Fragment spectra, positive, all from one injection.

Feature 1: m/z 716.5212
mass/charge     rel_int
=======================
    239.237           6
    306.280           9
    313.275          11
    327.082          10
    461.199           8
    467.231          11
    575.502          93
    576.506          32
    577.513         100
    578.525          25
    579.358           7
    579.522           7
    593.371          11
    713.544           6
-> Fragments: 575.502 C37H67O4+, 306.280 C20H36NO+, 239.237 C16H31O+. Level 3: PE 34:2 | C39H74NO8P | [M+H]+. Retention time: 9.4 min.

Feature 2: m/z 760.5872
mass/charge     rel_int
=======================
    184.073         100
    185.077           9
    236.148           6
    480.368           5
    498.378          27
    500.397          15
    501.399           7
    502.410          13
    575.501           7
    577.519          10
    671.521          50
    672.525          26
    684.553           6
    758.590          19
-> Peaks explained: 577.519 C37H69O4+, 184.073 C5H15NO4P+. [M+H]+ of PC 34:1, C42H82NO8P (rule-based lipid annotation). Retention time: 9.9 min.

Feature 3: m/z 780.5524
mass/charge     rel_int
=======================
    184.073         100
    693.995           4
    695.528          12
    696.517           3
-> Fragments are those of a phosphatidylcholine. Mass fits PC 36:5, C44H78NO8P, as [M+H]+. Retention time: 8.3 min.

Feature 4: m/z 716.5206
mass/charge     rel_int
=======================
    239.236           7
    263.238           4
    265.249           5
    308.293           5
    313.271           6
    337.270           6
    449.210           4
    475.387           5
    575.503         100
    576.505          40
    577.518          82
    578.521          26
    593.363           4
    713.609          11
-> Main product ions: 577.518 C37H69O4+, 575.503 C37H67O4+, 239.236 C16H31O+. Fragments are those of a phosphatidylethanolamine. Mass fits PE 34:2, C39H74NO8P, as [M+H]+. Retention time: 8.8 min.

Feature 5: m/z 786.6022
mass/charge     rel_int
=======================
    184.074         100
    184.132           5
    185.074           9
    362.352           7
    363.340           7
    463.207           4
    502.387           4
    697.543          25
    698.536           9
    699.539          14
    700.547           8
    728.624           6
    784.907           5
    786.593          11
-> Lipid: PC 36:2 (C44H84NO8P, [M+H]+). Sum composition; the individual chains are not resolved. Retention time: 11.8 min.

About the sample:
Acquired on: maXis
Study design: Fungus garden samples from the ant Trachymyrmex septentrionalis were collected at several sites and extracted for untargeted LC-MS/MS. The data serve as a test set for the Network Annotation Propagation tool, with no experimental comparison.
Run type: standard
Method: C18 reversed phase, ESI, maXis Q-TOF
Data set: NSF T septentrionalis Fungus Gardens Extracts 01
